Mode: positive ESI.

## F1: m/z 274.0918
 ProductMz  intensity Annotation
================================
  274.0929         26 C11H16NO7+ (precursor)
  250.9388          9
  232.0825         12 C9H14NO6+ (C2H2O lost)
  214.0711          9 C9H12NO5+ (C2H4O2 lost)
  197.0449         32 C9H9O5+ (C2H7NO2 lost)
  196.0600         10 C9H10NO4+ (C2H6O3 lost)
  179.0350         10 C9H7O4+ (C2H9NO3 lost)
  167.0344         35 C8H7O4+ (C3H9NO3 lost)
  151.0390         22 C8H7O3+ (C3H9NO4 lost)
  150.0553         10 C8H8NO2+ (C3H8O5 lost)
  138.0552          8 C7H8NO2+ (C4H8O5 lost)
  121.0284        100 C7H5O2+ (C4H11NO5 lost)
  112.0395         10 C5H6NO2+ (C6H10O5 lost)
   60.0448         21  C2H6NO+
Annotation: The ion is C11H16NO7+. Estimated probability 1.00. RT = 0.2 min

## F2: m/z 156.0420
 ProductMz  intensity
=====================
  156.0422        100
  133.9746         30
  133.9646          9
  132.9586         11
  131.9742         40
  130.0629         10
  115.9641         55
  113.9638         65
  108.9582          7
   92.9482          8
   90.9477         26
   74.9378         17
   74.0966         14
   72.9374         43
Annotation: No confident match or formula. RT = 0.3 min

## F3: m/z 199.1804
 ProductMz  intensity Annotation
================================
  199.1799         39 C11H23N2O+ (precursor)
  194.9912          5
  176.9805         20
  146.9612          4
  136.9042          7
  125.0022          6
  100.0756         23 C5H10NO+ (C6H13N lost)
   95.1001          5
   86.0281          4
   83.0855          9 C6H11+ (C5H12N2O lost)
   74.0966        100 C4H12N+ (C7H11NO lost)
   70.0289          4 C3H4NO+ (C8H19N lost)
Annotation: Ion C11H23N2O+, likely [M+H]+ of C11H22N2O; structure open. Estimated probability 0.93. RT = 1.2 min.
Structure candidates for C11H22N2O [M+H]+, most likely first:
3-cyclohexyl-1,1-diethylurea, CCN(CC)C(=O)NC1CCCCC1, p=0.10
something else, p=0.90

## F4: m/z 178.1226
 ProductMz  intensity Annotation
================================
  178.1226        100 C11H16NO+ (precursor)
  172.9523          7
  156.1459          6
  155.9746         10
  119.0489         44 C8H7O+ (C3H9N lost)
   91.0542          8 C7H7+ (C4H9NO lost)
   90.9765          4
   88.0216         12
   85.9948          5
   58.0656         10 C3H8N+ (C8H8O lost)
   56.0374          4
   51.9976          4
Annotation: The ion is C11H16NO+. Estimated probability 1.00. RT = 1.4 min.
Structure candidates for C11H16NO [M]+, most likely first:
trimethyl(phenacyl)azanium, C[N+](C)(C)CC(=O)c1ccccc1, p=0.23
(3-formylphenyl)methyl-trimethylazanium, C[N+](C)(C)Cc1cccc(C=O)c1, p=0.18
(2-formylphenyl)methyl-trimethylazanium, C[N+](C)(C)Cc1ccccc1C=O, p=0.17
(4-formylphenyl)methyl-trimethylazanium, C[N+](C)(C)Cc1ccc(C=O)cc1, p=0.04
something else, p=0.38

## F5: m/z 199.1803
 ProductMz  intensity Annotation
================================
  199.1806         40 C11H23N2O+ (precursor)
  194.9915          8
  176.9805         35
  136.9048          5
  100.0757         27 C5H10NO+ (C6H13N lost)
   74.0967        100 C4H12N+ (C7H11NO lost)
Annotation: Ion C11H23N2O+, likely [M+H]+ of C11H22N2O; structure open. Estimated probability 0.95. RT = 1.7 min.
Structure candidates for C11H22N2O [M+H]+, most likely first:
3-cyclohexyl-1,1-diethylurea, CCN(CC)C(=O)NC1CCCCC1, p=0.11
something else, p=0.89

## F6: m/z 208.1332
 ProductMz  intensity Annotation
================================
  208.1332         71 C12H18NO2+ (precursor)
  203.9378         11
  184.9190          8
  152.0640          5
  149.0598        100 C9H9O2+ (C3H9N lost)
  107.0492          8 C7H7O+ (C5H11NO lost)
  104.8939          5
   84.9599          8
   60.0813          5 C3H10N+ (C9H8O2 lost)
   58.0657          6 C3H8N+ (C9H10O2 lost)
Annotation: The ion is C12H18NO2+. Estimated probability 1.00. RT = 1.8 min

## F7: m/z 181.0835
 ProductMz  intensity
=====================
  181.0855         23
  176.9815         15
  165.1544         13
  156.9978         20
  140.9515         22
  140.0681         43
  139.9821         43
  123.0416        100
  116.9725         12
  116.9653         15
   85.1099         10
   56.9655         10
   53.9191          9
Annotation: No confident match or formula. RT = 1.9 min

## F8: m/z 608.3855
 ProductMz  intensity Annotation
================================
  594.9673          7
  253.1353          5
  192.1757          7 C13H22N+
  177.1119         11 C8H17O4+ from *CCOCCOCCOCCO
  133.0862         70 C6H13O3+ from *CCOCCOCCO
   89.0597        100 C4H9O2+ from *CCOCCO
   87.0441         10  C4H7O2+
Annotation: Best structure, with high confidence: HO-PEG13-OH, OCCOCCOCCOCCOCCOCCOCCOCCOCCOCCOCCOCCOCCO (C26H54O14, [M+NH4]+). Class: Organooxygen compounds. Estimated probability 0.96. RT = 2.0 min.
Structure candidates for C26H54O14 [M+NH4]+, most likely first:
HO-PEG13-OH, OCCOCCOCCOCCOCCOCCOCCOCCOCCOCCOCCOCCOCCO, p=0.96
something else, p=0.04

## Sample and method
Instrument: Q Exactive
Study design: Reference standards of bile acids and related lipids were analysed by LC-MS/MS to build a spectral library. Runs are individual standards, standard mixes, blanks and washes, so no biological comparison is designed.
Sample: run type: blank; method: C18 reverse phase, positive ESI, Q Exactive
Study: ONR Primary Bile acids
MassIVE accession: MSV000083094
